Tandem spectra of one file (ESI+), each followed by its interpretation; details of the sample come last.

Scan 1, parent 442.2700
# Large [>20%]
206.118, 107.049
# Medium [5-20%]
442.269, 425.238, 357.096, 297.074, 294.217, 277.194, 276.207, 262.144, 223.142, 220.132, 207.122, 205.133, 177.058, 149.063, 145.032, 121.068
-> Ion formula C25H36N3O4+; adduct and structure open. Estimated probability 0.90. RT = 3.1 min.
Assigned peaks: 107.049 C7H7O+; 205.133 C12H17N2O+; 206.118 C12H16NO2+; 262.144 C15H20NO3+; 276.207 C16H26N3O+; 277.194 C21H25+; 294.217 C16H28N3O2+; 442.269 precursor

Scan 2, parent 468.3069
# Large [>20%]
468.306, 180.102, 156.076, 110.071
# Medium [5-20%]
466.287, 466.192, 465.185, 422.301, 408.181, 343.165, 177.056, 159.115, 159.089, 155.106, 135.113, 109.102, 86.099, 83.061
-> Ion formula C24H42N3O6+; adduct and structure open. Likely class: Carboxylic acids and derivatives. Estimated probability 0.91. RT = 4.1 min.
Chance of each structure for C24H41N3O6 [M+H]+: CCCCCCCCC1OOC(CCCCCCCC(=O)NC(Cc2cnc[nH]2)C(=O)O)O1 (in silico) (12%); something else (88%)
Assigned peaks: 83.061 C4H7N2+; 110.071 C5H8N3+; 135.113 C5H15N2O2+; 155.106 C9H15O2+; 156.076 C6H10N3O2+; 180.102 C10H14NO2+; 422.301 C23H40N3O4+ (loss of CH2O2); 468.306 precursor

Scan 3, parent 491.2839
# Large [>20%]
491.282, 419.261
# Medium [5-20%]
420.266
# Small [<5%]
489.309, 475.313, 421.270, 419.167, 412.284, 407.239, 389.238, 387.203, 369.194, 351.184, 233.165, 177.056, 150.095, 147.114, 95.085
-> Unassigned. RT = 4.4 min

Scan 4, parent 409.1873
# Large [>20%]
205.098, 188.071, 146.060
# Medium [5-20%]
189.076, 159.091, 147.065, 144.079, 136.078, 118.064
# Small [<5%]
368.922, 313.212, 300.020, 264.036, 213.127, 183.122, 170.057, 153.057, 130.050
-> Ion formula C22H25N4O4+; adduct and structure open. Estimated probability 0.99. RT = 0.9 min.
Chance of each structure for C11H12N2O2 [2M+H]+: Tryptophan, NC(Cc1c[nH]c2ccccc12)C(=O)O (30%); something else (70%)
Assigned peaks: 146.060 C9H8NO+; 159.091 C10H11N2+; 188.071 C11H10NO2+; 205.098 C11H13N2O2+; 213.127 C15H17O+

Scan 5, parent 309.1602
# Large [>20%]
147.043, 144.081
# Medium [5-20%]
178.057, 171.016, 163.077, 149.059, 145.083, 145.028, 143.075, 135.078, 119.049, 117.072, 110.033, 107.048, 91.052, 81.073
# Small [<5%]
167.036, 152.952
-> C19H21N2O2+; most likely C19H20N2O2 as [M+H]+. No structure assigned. Estimated probability 0.91. RT = 4.5 min.
Chance of each structure for C19H20N2O2 [M+H]+: N-[2-(1H-indol-3-yl)ethyl]-2-(4-methylphenoxy)acetamide, Cc1ccc(OCC(=O)NCCc2c[nH]c3ccccc23)cc1 (15%); CC1=CCC2C(=O)N(CCc3c[nH]c4ccccc34)C(=O)C2C1 (12%); N-[2-(1H-indol-3-yl)ethyl]-2-(3-methylphenoxy)acetamide, Cc1cccc(OCC(=O)NCCc2c[nH]c3ccccc23)c1 (12%); N-[2-(1H-indol-3-yl)ethyl]-2-(2-methoxyphenyl)acetamide, COc1ccccc1CC(=O)NCCc1c[nH]c2ccccc12 (6%); something else (55%)
Assigned peaks: 107.048 C7H7O+; 119.049 C8H7O+; 144.081 C10H10N+; 145.028 C9H5O2+; 149.059 C9H9O2+

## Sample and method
Source: Mus musculus
MS platform: maXis
Treatment: GOS in drinking water
Method: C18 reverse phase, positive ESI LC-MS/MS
Material: feces
Time: d0 pre treatment
Treatment stage: Pre-treatment
Keywords: Metabolomics
Repository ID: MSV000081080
